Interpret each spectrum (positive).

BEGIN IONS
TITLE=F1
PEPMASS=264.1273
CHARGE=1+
69.070 6 C5H9+ (C7H9N5S lost)
179.039 4
183.069 3
196.065 100 C7H10N5S+ (C5H8 lost)
197.068 11
198.061 4
208.065 77 C8H10N5S+ (C4H8 lost)
209.068 8
END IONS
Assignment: Likely formula C12H17N5S ([M+H]+, ion C12H18N5S+). Class: Imidazopyrimidines. Eluted at 18.2 min.
Chance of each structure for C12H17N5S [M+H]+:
0.50 CSc1nc(NCC=C(C)C)c2ncn(C)c2n1
0.09 CSc1nc(NCC=C(C)C)c2c(ncn2C)n1
0.03 CSc1nc(NCC=C(C)C)c2n[nH]c(C)c2n1
0.38 not listed

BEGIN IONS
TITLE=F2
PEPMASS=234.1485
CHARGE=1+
69.070 100 C5H9+ (C9H11NO2 lost)
70.073 6
130.065 42 C9H8N+ (C5H12O2 lost)
132.081 12 C9H10N+ (C5H10O2 lost)
147.068 24 C9H9NO+•
148.076 97 C9H10NO+ (C5H10O lost)
149.079 10
160.076 40 C10H10NO+ (C4H10O lost)
162.128 38 C11H16N+ (C3H4O2 lost)
174.128 16 C12H16N+ (C2H4O2 lost)
182.097 9 C13H12N+ (CH8O2 lost)
183.104 7
186.128 6 C13H16N+ (CH4O2 lost)
188.107 32 C12H14NO+ (C2H6O lost)
198.128 94 C14H16N+ (2 H2O lost)
199.131 15
216.139 66 C14H18NO+ (H2O lost)
217.142 11
END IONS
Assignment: Composition C14H20NO2+; not identified further. Eluted at 17.8 min.

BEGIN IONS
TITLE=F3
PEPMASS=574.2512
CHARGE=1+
109.101 11 C8H13+
137.096 3 C9H13O+
257.053 4 C10H11NO7+•
271.033 4 C11H8N2NaO5+
273.049 4 C11H10N2NaO5+
308.163 6 C18H23NNaO2+
363.096 5 C18H16N2NaO5+
363.132 5 C19H20N2NaO4+
407.122 9 C20H20N2NaO6+ (C10H17NO lost)
498.237 10 C28H33N3NaO4+ (C2H4O3 lost)
499.241 4
530.226 6 C28H33N3NaO6+ (C2H4O lost)
530.263 6 C29H37N3NaO5+ (CO2 lost)
532.243 4 C28H35N3NaO6+ (C2H2O lost)
542.226 12 C29H33N3NaO6+ (CH4O lost)
543.230 5
572.238 3
574.253 100 C30H37N3NaO7+ (precursor)
END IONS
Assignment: Likely formula C30H37N3O7 ([M+Na]+, ion C30H37N3NaO7+). Eluted at 18.4 min.

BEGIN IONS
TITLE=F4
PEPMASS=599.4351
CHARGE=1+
59.049 50 C3H7O+
99.081 8 C6H11O+
101.096 6 C6H13O+
109.101 20
115.075 11 C6H11O2+
117.091 100 C6H13O2+
118.094 4
137.096 8
175.133 10 C9H19O3+
233.175 4 C12H25O4+
311.140 3
323.140 3
END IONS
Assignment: Formula C30H62O11, ion [M+H]+. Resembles PPG (10) (CC(O)COC(C)COC(C)COC(C)COC(C)COC(C)COC(C)COC(C)COC(C)COC(C)CO) but not peak for peak; possibly an isomer. Belongs to Organooxygen compounds. Eluted at 18.4 min.

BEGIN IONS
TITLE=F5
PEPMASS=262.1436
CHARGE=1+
161.120 11 C11H15N+•
184.112 10 C13H14N+ (C2H6O3 lost)
186.092 9 C12H12NO+ (C3H8O2 lost)
189.115 48 C12H15NO+•
196.066 19
197.084 8
198.128 20 C14H16N+ (CH2O2 + H2O lost)
199.100 8
200.107 15 C13H14NO+ (C2H6O2 lost)
201.115 8
208.065 16
212.108 87 C14H14NO+ (CH6O2 lost)
213.111 13
214.123 100 C14H16NO+ (CH4O2 lost)
215.126 16
227.131 15 C15H17NO+•
229.146 10
260.165 11
END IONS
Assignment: Likely formula C15H19NO3 ([M+H]+, ion C15H20NO3+). Eluted at 18.3 min.

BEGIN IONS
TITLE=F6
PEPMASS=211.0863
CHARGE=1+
167.060 2 C11H7N2+ (C2H4O lost)
169.076 18 C11H9N2+ (C2H2O lost)
170.080 3
185.071 3 C11H9N2O+ (C2H2 lost)
192.068 2
193.076 47 C13H9N2+ (H2O lost)
194.080 7
211.087 100 C13H11N2O+ (precursor)
END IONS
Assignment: [M+H]+ of 1-acetyl beta carboline (C13H10N2O); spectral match. CC(=O)c1nccc2c1[nH]c1ccccc12. (Alkaloids and derivatives / Harmala alkaloids). Eluted at 17.3 min.

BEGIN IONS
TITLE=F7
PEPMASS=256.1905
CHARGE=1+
67.054 7 C5H7+ (C9H19NO3 lost)
70.065 88 C4H8N+ (C10H18O3 lost)
71.069 4
71.086 4
81.070 31 C6H9+ (C8H17NO3 lost)
116.071 100 C5H10NO2+ (C9H16O lost)
117.074 5
123.117 18 C9H15+ (C5H11NO3 lost)
END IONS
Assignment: Likely formula C14H25NO3 ([M+H]+, ion C14H26NO3+). Class: Carboxylic acids and derivatives. Eluted at 18.0 min.

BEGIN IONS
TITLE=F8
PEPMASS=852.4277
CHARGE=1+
134.097 100 C9H12N+
205.134 31 C12H17N2O+
233.129 94 C13H17N2O2+
234.132 18
263.140 73 C14H19N2O3+
274.192 39 C16H24N3O+
289.119 20
294.181 28 C15H24N3O3+
302.187 50 C17H24N3O2+
360.192 39
386.171 54 C20H24N3O5+
387.174 14
387.240 37
467.267 19
532.243 28
551.250 13 C29H35N4O7+
566.219 13 C34H32NO7+
648.302 18 C34H42N5O8+
END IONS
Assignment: Likely formula C46H57N7O9 ([M+H]+, ion C46H58N7O9+). Class: Peptidomimetics. Eluted at 17.6 min.

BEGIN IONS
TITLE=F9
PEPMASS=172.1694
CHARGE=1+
57.070 12 C4H9+ (C6H13NO lost)
60.044 100 C2H6NO+ (C8H16 lost)
61.048 3
71.086 57 C5H11+ (C5H11NO lost)
72.089 4
130.159 3
172.170 76 C10H22NO+ (precursor)
END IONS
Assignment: Likely formula C10H21NO ([M+H]+, ion C10H22NO+). Eluted at 18.0 min.
Chance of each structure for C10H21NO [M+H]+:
0.10 N-octylacetamide, CCCCCCCCNC(C)=O
0.90 not listed

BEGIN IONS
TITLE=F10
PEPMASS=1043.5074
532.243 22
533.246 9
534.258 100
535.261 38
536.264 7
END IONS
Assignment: No confident match or formula. Eluted at 17.5 min.

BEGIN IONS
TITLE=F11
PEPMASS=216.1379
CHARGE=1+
69.070 100 C5H9+ (C9H9NO lost)
81.070 6 C6H9+ (C8H9NO lost)
95.086 10 C7H11+ (C7H7NO lost)
130.041 6
130.065 47 C9H8N+ (C5H10O lost)
131.070 7
132.081 13 C9H10N+ (C5H8O lost)
147.069 13 C9H9NO+•
148.076 33 C9H10NO+ (C5H8 lost)
160.076 19 C10H10NO+ (C4H8 lost)
174.127 13 C12H16N+ (C2H2O lost)
182.097 23 C13H12N+ (CH6O lost)
183.104 17 C13H13N+•
188.107 17 C12H14NO+ (C2H4 lost)
188.143 8 C13H18N+ (CO lost)
198.128 89 C14H16N+ (H2O lost)
199.131 15
216.139 11 C14H18NO+ (precursor)
END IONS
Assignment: Composition C14H18NO+; not identified further. Eluted at 17.8 min.

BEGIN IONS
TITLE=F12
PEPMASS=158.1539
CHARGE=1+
57.070 8 C4H9+ (C5H11NO lost)
67.054 7 C5H7+ (C4H13NO lost)
69.070 9 C5H9+ (C4H11NO lost)
71.049 9 C4H7O+ (C5H13N lost)
71.086 15 C5H11+ (C4H9NO lost)
74.060 26 C3H8NO+ (C6H12 lost)
81.070 20 C6H9+ (C3H11NO lost)
83.086 6 C6H11+ (C3H9NO lost)
86.060 6 C4H8NO+ (C5H12 lost)
88.076 98 C4H10NO+ (C5H10 lost)
89.079 5
95.086 5
97.101 6 C7H13+ (C2H7NO lost)
100.076 5 C5H10NO+ (C4H10 lost)
102.092 100 C5H12NO+ (C4H8 lost)
103.095 5
116.107 6 C6H14NO+ (C3H6 lost)
158.154 58 C9H20NO+ (precursor)
END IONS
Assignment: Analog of Perlargonic acid (CCCCCCCCC(=O)O); mass difference -0.9840, +HN -O. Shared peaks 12, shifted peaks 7. Formula C9H19NO, [M+H]+. Reads as O replaced by NH (such as acid to amide). The formula is firmer than the structure. Eluted at 17.6 min.

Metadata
Organism or sample type: Streptomyces
Instrument: maXis
Preparation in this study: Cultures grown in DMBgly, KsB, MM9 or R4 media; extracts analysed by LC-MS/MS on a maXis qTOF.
Sample metadata: strain: SW4; medium: R4
Dataset: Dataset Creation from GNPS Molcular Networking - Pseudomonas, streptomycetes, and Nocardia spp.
